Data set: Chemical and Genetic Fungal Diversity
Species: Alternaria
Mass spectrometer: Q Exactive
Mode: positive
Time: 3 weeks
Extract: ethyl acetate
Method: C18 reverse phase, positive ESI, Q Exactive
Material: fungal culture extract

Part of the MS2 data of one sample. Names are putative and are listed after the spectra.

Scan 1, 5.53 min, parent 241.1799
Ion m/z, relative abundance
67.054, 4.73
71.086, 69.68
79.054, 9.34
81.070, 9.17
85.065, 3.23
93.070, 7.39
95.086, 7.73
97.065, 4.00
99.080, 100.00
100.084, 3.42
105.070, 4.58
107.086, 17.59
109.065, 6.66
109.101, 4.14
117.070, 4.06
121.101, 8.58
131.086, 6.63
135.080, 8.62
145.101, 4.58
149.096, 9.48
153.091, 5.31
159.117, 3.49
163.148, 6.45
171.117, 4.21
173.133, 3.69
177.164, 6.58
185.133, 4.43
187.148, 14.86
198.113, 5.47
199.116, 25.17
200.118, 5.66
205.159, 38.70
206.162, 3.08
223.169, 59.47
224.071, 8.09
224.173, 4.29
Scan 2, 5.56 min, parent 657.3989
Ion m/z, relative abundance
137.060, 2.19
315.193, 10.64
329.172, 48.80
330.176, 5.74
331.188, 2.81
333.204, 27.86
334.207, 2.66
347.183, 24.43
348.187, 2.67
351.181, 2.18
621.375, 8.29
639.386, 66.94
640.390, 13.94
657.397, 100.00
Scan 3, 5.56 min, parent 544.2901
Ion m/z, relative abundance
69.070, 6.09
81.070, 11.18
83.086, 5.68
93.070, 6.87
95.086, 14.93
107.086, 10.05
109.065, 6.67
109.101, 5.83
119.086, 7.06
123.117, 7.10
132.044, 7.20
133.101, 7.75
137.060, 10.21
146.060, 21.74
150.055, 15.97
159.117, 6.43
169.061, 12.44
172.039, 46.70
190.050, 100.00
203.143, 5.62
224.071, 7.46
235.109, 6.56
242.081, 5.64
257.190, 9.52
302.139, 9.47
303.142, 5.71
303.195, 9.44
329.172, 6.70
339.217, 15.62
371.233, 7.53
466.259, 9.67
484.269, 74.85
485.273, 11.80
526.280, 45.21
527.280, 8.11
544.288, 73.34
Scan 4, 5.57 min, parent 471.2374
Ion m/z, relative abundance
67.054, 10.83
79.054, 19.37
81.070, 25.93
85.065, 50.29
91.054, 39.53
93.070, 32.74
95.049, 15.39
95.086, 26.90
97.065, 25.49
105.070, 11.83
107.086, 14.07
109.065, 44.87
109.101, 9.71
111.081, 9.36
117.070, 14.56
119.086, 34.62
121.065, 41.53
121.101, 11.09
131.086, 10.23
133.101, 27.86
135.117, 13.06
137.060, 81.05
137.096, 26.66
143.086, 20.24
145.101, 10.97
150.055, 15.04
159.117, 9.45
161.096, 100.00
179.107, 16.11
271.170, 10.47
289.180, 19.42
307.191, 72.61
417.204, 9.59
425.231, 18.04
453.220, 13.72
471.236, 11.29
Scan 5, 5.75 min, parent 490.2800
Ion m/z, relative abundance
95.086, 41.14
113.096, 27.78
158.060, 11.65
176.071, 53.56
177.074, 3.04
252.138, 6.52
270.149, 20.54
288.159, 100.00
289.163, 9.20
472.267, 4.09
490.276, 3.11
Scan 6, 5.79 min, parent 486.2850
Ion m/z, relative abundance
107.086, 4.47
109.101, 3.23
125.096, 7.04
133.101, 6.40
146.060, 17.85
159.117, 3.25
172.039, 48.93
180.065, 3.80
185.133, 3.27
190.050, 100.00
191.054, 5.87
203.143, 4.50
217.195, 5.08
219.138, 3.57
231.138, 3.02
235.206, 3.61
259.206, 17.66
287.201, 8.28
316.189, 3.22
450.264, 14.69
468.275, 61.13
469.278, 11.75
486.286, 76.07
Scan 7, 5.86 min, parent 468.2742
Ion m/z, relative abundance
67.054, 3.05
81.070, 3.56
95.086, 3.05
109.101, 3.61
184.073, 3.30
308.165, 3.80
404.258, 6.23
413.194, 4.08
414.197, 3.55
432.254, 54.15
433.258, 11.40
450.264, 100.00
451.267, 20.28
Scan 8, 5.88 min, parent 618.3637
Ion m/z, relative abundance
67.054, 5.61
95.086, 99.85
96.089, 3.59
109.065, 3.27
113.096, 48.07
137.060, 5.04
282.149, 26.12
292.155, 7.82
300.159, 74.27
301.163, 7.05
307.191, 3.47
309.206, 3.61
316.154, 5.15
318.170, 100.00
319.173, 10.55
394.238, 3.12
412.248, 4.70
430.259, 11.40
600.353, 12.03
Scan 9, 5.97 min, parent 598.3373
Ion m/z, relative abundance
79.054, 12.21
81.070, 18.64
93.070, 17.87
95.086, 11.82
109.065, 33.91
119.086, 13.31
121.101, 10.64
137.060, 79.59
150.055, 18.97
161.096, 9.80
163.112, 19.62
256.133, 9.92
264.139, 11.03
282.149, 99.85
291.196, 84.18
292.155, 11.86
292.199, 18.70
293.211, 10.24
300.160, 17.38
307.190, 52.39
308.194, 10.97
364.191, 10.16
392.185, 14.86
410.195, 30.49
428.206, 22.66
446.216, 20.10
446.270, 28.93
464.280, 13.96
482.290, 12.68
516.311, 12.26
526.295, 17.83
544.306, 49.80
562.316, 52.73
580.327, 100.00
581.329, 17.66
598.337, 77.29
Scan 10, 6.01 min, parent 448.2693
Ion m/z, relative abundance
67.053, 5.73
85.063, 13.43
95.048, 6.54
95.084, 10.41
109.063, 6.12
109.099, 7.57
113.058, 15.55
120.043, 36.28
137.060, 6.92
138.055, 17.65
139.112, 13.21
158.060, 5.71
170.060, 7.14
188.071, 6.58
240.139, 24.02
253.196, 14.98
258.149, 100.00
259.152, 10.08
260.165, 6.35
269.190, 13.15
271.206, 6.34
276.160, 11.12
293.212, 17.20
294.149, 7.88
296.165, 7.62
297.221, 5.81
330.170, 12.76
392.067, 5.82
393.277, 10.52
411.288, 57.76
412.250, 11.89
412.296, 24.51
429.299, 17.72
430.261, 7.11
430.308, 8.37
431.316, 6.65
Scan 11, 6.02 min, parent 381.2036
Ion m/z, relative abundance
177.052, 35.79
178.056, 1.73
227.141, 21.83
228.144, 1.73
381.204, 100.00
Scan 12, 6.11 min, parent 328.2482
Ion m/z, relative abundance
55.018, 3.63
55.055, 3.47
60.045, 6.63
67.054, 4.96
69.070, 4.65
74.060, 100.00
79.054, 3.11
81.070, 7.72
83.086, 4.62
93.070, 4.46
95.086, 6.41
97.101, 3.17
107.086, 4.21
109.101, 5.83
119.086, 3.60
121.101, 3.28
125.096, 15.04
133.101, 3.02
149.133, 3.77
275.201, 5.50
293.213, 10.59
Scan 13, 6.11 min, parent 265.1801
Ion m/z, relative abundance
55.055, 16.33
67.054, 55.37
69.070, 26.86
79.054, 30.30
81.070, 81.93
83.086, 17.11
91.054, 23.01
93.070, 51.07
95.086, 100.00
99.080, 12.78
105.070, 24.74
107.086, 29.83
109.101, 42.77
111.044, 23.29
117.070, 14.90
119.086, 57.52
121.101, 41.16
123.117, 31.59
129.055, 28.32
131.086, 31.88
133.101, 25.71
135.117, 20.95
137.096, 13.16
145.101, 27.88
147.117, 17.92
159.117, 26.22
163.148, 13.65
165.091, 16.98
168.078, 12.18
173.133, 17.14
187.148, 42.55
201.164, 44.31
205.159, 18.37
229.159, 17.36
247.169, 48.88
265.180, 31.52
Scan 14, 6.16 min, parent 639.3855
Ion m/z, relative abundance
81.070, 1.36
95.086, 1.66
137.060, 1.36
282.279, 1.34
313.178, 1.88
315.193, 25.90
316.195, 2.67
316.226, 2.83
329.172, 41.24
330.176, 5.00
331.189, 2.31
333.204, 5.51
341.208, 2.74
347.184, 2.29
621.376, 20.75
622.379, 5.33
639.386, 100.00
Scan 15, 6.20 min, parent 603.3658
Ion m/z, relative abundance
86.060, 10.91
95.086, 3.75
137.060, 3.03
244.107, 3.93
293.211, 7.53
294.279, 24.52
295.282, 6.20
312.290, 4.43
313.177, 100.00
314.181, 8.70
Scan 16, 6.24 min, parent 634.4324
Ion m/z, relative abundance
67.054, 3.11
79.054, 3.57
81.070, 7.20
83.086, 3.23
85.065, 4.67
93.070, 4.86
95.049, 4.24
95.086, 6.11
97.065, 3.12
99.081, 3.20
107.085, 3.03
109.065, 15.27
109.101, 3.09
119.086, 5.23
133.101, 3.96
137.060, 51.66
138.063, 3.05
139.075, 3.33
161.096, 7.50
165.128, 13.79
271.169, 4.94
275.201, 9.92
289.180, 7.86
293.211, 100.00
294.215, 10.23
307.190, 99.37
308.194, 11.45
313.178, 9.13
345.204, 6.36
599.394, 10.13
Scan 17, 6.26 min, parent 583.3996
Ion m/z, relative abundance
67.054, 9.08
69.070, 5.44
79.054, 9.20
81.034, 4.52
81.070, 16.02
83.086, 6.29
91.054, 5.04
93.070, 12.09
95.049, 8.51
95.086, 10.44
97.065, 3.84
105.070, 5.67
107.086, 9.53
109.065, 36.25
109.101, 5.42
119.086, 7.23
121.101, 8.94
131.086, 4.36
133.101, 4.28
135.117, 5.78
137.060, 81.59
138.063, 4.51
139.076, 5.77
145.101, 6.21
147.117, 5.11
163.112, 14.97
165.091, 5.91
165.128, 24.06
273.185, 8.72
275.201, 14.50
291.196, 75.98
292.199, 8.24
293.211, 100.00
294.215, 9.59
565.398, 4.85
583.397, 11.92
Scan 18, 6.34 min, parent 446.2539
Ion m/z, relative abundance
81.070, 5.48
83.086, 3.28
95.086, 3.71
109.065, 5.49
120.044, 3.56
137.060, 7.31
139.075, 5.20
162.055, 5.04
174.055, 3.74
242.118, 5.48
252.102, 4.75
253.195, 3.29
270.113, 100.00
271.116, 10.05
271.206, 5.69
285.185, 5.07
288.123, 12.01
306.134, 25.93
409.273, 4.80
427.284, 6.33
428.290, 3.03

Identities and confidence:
1 (241.1799): Ion formula C14H25O3+; adduct and structure open.
Assigned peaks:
m/z 67.054 C5H7+ (loss of C9H18O3)
m/z 71.086 C5H11+ (loss of C9H14O3)
m/z 79.054 C6H7+ (loss of C8H18O3)
m/z 81.070 C6H9+ (loss of C8H16O3)
m/z 93.070 C7H9+ (loss of C7H16O3)
m/z 95.086 C7H11+ (loss of C7H14O3)
m/z 97.065 C6H9O+ (loss of C8H16O2)
m/z 99.080 C6H11O+ (loss of C8H14O2)
m/z 105.070 C8H9+ (loss of C6H16O3)
m/z 107.086 C8H11+ (loss of C6H14O3)
m/z 109.065 C7H9O+ (loss of C7H16O2)
m/z 109.101 C8H13+ (loss of C6H12O3)
m/z 117.070 C9H9+ (loss of C5H16O3)
m/z 131.086 C10H11+ (loss of C4H14O3)
m/z 145.101 C11H13+ (loss of C3H12O3)
m/z 153.091 C9H13O2+ (loss of C5H12O)
m/z 163.148 C12H19+ (loss of C2H6O3)
m/z 171.117 C13H15+ (loss of CH10O3)
m/z 177.164 C13H21+ (loss of CH2O2 + H2O)
m/z 187.148 C14H19+ (loss of 3 H2O)
m/z 205.159 C14H21O+ (loss of 2 H2O)
m/z 223.169 C14H23O2+ (loss of H2O)
2 (657.3989): Ion C36H58NaO9+, likely [M+Na]+ of C36H58O9; structure open. Confidence 0.99.
Assigned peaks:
m/z 315.193 C18H28NaO3+
m/z 329.172 C18H26NaO4+
m/z 331.188 C18H28NaO4+
m/z 333.204 C18H30NaO4+
m/z 347.183 C18H28NaO5+
m/z 639.386 C36H56NaO8+ (loss of H2O)
m/z 657.397 precursor
3 (544.2901): Ion formula C30H42NO8+; adduct and structure open.
Assigned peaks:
m/z 69.070 C5H9+
m/z 81.070 C6H9+
m/z 83.086 C6H11+
m/z 93.070 C7H9+
m/z 95.086 C7H11+
m/z 107.086 C8H11+
m/z 109.065 C7H9O+
m/z 109.101 C8H13+
m/z 119.086 C9H11+
m/z 123.117 C9H15+
m/z 132.044 C8H6NO+
m/z 137.060 C8H9O2+
m/z 146.060 C9H8NO+
m/z 150.055 C8H8NO2+
m/z 159.117 C12H15+
m/z 172.039 C10H6NO2+
m/z 190.050 C10H8NO3+
m/z 203.143 C14H19O+
m/z 224.071 C14H10NO2+
m/z 242.081 C14H12NO3+
m/z 257.190 C18H25O+
m/z 302.139 C17H20NO4+
m/z 303.195 C19H27O3+
m/z 339.217 C19H31O5+
m/z 466.259 C28H36NO5+ (loss of C2H6O3)
m/z 484.269 C28H38NO6+ (loss of C2H4O2)
m/z 526.280 C30H40NO7+ (loss of H2O)
m/z 544.288 precursor
4 (471.2374): Ion formula probably C27H35O7+. Confidence 0.84.
Assigned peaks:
m/z 67.054 C5H7+
m/z 79.054 C6H7+
m/z 81.070 C6H9+
m/z 85.065 C5H9O+
m/z 91.054 C7H7+
m/z 93.070 C7H9+
m/z 95.049 C6H7O+
m/z 95.086 C7H11+
m/z 97.065 C6H9O+
m/z 105.070 C8H9+
m/z 107.086 C8H11+
m/z 109.065 C7H9O+
m/z 109.101 C8H13+
m/z 111.081 C7H11O+
m/z 117.070 C9H9+
m/z 119.086 C9H11+
m/z 121.065 C8H9O+
m/z 131.086 C10H11+
m/z 135.117 C10H15+
m/z 137.060 C8H9O2+
m/z 137.096 C9H13O+
m/z 143.086 C11H11+
m/z 145.101 C11H13+
m/z 159.117 C12H15+
m/z 161.096 C11H13O+
m/z 179.107 C11H15O2+
m/z 271.170 C18H23O2+
m/z 289.180 C18H25O3+ (loss of C9H10O4)
m/z 307.191 C18H27O4+ (loss of C9H8O3)
m/z 471.236 precursor
5 (490.2800): Ion formula probably C27H40NO7+.
Assigned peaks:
m/z 95.086 C7H11+
m/z 113.096 C7H13O+
m/z 158.060 C10H8NO+
m/z 176.071 C10H10NO2+
m/z 252.138 C17H18NO+
m/z 270.149 C17H20NO2+
m/z 288.159 C17H22NO3+
m/z 490.276 precursor
6 (486.2850): Ion formula probably C28H40NO6+. Confidence 0.81.
Assigned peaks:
m/z 107.086 C8H11+
m/z 125.096 C8H13O+
m/z 146.060 C9H8NO+
m/z 172.039 C10H6NO2+
m/z 190.050 C10H8NO3+
m/z 203.143 C14H19O+
m/z 217.195 C16H25+
m/z 259.206 C18H27O+
m/z 287.201 C19H27O2+ (loss of C9H13NO4)
m/z 450.264 C28H36NO4+ (loss of 2 H2O)
m/z 468.275 C28H38NO5+ (loss of H2O)
m/z 486.286 precursor
7 (468.2742): The ion is best explained as C28H38NO5+.
Assigned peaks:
m/z 404.258 C27H34NO2+ (loss of CH2O2 + H2O)
m/z 432.254 C28H34NO3+ (loss of 2 H2O)
m/z 450.264 C28H36NO4+ (loss of H2O)
8 (618.3637): Ion formula probably C34H52NO9+.
Assigned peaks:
m/z 67.054 C5H7+
m/z 95.086 C7H11+
m/z 113.096 C7H13O+
m/z 137.060 C8H9O2+
m/z 282.149 C18H20NO2+
m/z 292.155 C16H22NO4+
m/z 300.159 C18H22NO3+
m/z 316.154 C18H22NO4+
m/z 318.170 C18H24NO4+
m/z 412.248 C25H34NO4+
m/z 430.259 C25H36NO5+ (loss of C9H16O4)
m/z 600.353 C34H50NO8+ (loss of H2O)
9 (598.3373): Ion formula probably C34H48NO8+.
Assigned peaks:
m/z 79.054 C6H7+
m/z 81.070 C6H9+
m/z 93.070 C7H9+
m/z 95.086 C7H11+
m/z 109.065 C7H9O+
m/z 119.086 C9H11+
m/z 137.060 C8H9O2+
m/z 150.055 C8H8NO2+
m/z 161.096 C11H13O+
m/z 163.112 C11H15O+
m/z 256.133 C16H18NO2+
m/z 264.139 C18H18NO+
m/z 282.149 C18H20NO2+
m/z 291.196 C18H27O3+
m/z 292.155 C16H22NO4+
m/z 293.211 C18H29O3+
m/z 300.160 C18H22NO3+
m/z 307.190 C18H27O4+
m/z 364.191 C23H26NO3+
m/z 392.185 C24H26NO4+
m/z 410.195 C24H28NO5+ (loss of C10H20O3)
m/z 428.206 C24H30NO6+ (loss of C10H18O2)
m/z 446.216 C24H32NO7+ (loss of C10H16O)
m/z 446.270 C29H36NO3+ (loss of C5H12O5)
m/z 464.280 C29H38NO4+ (loss of C5H10O4)
m/z 482.290 C29H40NO5+ (loss of C5H8O3)
m/z 516.311 C33H42NO4+ (loss of CH6O4)
m/z 526.295 C34H40NO4+ (loss of H8O4)
m/z 544.306 C34H42NO5+ (loss of 3 H2O)
m/z 562.316 C34H44NO6+ (loss of 2 H2O)
m/z 580.327 C34H46NO7+ (loss of H2O)
m/z 598.337 precursor
10 (448.2693): Ion formula C25H38NO6+; adduct and structure open.
Assigned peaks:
m/z 137.060 C8H9O2+
m/z 138.055 C7H8NO2+
m/z 139.112 C9H15O+
m/z 158.060 C10H8NO+
m/z 170.060 C11H8NO+
m/z 188.071 C11H10NO2+
m/z 240.139 C16H18NO+
m/z 253.196 C19H25+ (loss of C6H13NO6)
m/z 258.149 C16H20NO2+ (loss of C9H18O4)
m/z 260.165 C16H22NO2+ (loss of C9H16O4)
m/z 269.190 C19H25O+ (loss of C6H13NO5)
m/z 271.206 C19H27O+ (loss of C6H11NO5)
m/z 276.160 C16H22NO3+ (loss of C9H16O3)
m/z 293.212 C18H29O3+ (loss of C7H9NO3)
m/z 297.221 C21H29O+ (loss of C4H9NO5)
m/z 330.170 C19H24NO4+ (loss of C6H14O2)
m/z 412.250 C25H34NO4+ (loss of 2 H2O)
11 (381.2036): Ion C22H30NaO4+, likely [M+Na]+ of C22H30O4; structure open. Confidence 0.99.
Assigned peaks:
m/z 177.052 C8H10NaO3+
m/z 227.141 C14H20NaO+ (loss of C8H10O3)
m/z 381.204 precursor
12 (328.2482): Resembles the [M+H-H2O]+ spectrum of 3-hydroxytetradecanoyl aspartic acid (CCCCCCCCCCCC(O)CC(=O)NC(CC(=O)O)C(=O)O, m/z 342.2275); the precursor differs by +H2 -O. That gives C18H34NO4+. Treat the relationship as a lead only.
Assigned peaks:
m/z 55.055 C4H7+
m/z 60.045 C2H6NO+
m/z 67.054 C5H7+
m/z 69.070 C5H9+
m/z 74.060 C3H8NO+
m/z 79.054 C6H7+
m/z 81.070 C6H9+
m/z 83.086 C6H11+
m/z 93.070 C7H9+
m/z 95.086 C7H11+
m/z 97.101 C7H13+
m/z 107.086 C8H11+
m/z 109.101 C8H13+
m/z 119.086 C9H11+
m/z 125.096 C8H13O+
m/z 149.133 C11H17+ (loss of C7H17NO4)
13 (265.1801): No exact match. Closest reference: FA 20:4;O ([M+H]+ 321.2424), shifted by -56.0626 (-C4H8). Formula C16H24O3, [M+H]+. Most simply C4H8 fewer (shorter chain), position undetermined. The link is tentative.
Assigned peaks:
m/z 55.055 C4H7+
m/z 67.054 C5H7+ (loss of C11H18O3)
m/z 69.070 C5H9+ (loss of C11H16O3)
m/z 79.054 C6H7+ (loss of C10H18O3)
m/z 81.070 C6H9+ (loss of C10H16O3)
m/z 83.086 C6H11+ (loss of C10H14O3)
m/z 91.054 C7H7+ (loss of C9H18O3)
m/z 93.070 C7H9+ (loss of C9H16O3)
m/z 95.086 C7H11+ (loss of C9H14O3)
m/z 99.080 C6H11O+ (loss of C10H14O2)
m/z 105.070 C8H9+ (loss of C8H16O3)
m/z 107.086 C8H11+ (loss of C8H14O3)
m/z 109.101 C8H13+ (loss of C8H12O3)
m/z 111.044 C6H7O2+ (loss of C10H18O)
m/z 117.070 C9H9+ (loss of C7H16O3)
m/z 119.086 C9H11+ (loss of C7H14O3)
m/z 123.117 C9H15+ (loss of C7H10O3)
m/z 129.055 C6H9O3+ (loss of C10H16)
m/z 131.086 C10H11+ (loss of C6H14O3)
m/z 135.117 C10H15+ (loss of C6H10O3)
m/z 145.101 C11H13+ (loss of C5H12O3)
m/z 147.117 C11H15+ (loss of C5H10O3)
m/z 159.117 C12H15+ (loss of C4H10O3)
m/z 173.133 C13H17+ (loss of C3H8O3)
m/z 187.148 C14H19+ (loss of C2H6O3)
m/z 201.164 C15H21+ (loss of CH2O2 + H2O)
m/z 205.159 C14H21O+ (loss of C2H4O2)
m/z 229.159 C16H21O+ (loss of 2 H2O)
m/z 247.169 C16H23O2+ (loss of H2O)
m/z 265.180 precursor
14 (639.3855): Ion C36H56NaO8+, likely [M+Na]+ of C36H56O8; structure open. Confidence 0.95.
Assigned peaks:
m/z 95.086 C7H11+
m/z 313.178 C18H26NaO3+
m/z 315.193 C18H28NaO3+
m/z 329.172 C18H26NaO4+
m/z 331.189 C18H28NaO4+
m/z 333.204 C18H30NaO4+
m/z 341.208 C20H30NaO3+
m/z 347.184 C18H28NaO5+
m/z 621.376 C36H54NaO7+ (loss of H2O)
m/z 639.386 precursor
15 (603.3658): Ion formula C36H52NaO6+; adduct and structure open.
Assigned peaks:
m/z 293.211 C18H29O3+
m/z 313.177 C18H26NaO3+
16 (634.4324): Ion C36H60NO8+, likely [M+NH4]+ of C36H56O8; structure open. Confidence 0.90.
Assigned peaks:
m/z 81.070 C6H9+
m/z 85.065 C5H9O+
m/z 93.070 C7H9+
m/z 95.049 C6H7O+
m/z 95.086 C7H11+
m/z 109.065 C7H9O+
m/z 119.086 C9H11+
m/z 137.060 C8H9O2+
m/z 161.096 C11H13O+
m/z 165.128 C11H17O+
m/z 271.169 C18H23O2+
m/z 275.201 C18H27O2+
m/z 289.180 C18H25O3+
m/z 293.211 C18H29O3+
m/z 307.190 C18H27O4+
m/z 599.394 C36H55O7+ (loss of H2O + NH3)
17 (583.3996): Ion formula C36H55O6+; adduct and structure open. Confidence 0.93.
Assigned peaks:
m/z 67.054 C5H7+
m/z 69.070 C5H9+
m/z 79.054 C6H7+
m/z 81.034 C5H5O+
m/z 81.070 C6H9+
m/z 83.086 C6H11+
m/z 91.054 C7H7+
m/z 93.070 C7H9+
m/z 95.049 C6H7O+
m/z 95.086 C7H11+
m/z 105.070 C8H9+
m/z 107.086 C8H11+
m/z 109.065 C7H9O+
m/z 109.101 C8H13+
m/z 119.086 C9H11+
m/z 131.086 C10H11+
m/z 135.117 C10H15+
m/z 137.060 C8H9O2+
m/z 139.076 C8H11O2+
m/z 145.101 C11H13+
m/z 147.117 C11H15+
m/z 163.112 C11H15O+
m/z 165.091 C10H13O2+
m/z 165.128 C11H17O+
m/z 273.185 C18H25O2+
m/z 275.201 C18H27O2+
m/z 291.196 C18H27O3+
m/z 293.211 C18H29O3+
m/z 583.397 precursor
18 (446.2539): Ion formula C25H36NO6+; adduct and structure open.
Assigned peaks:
m/z 81.070 C6H9+
m/z 109.065 C7H9O+
m/z 137.060 C8H9O2+
m/z 139.075 C8H11O2+
m/z 162.055 C9H8NO2+
m/z 242.118 C15H16NO2+
m/z 270.113 C16H16NO3+ (loss of C9H20O3)
m/z 271.206 C19H27O+ (loss of C6H9NO5)
m/z 285.185 C19H25O2+ (loss of C6H11NO4)
m/z 288.123 C16H18NO4+ (loss of C9H18O2)
m/z 306.134 C16H20NO5+ (loss of C9H16O)
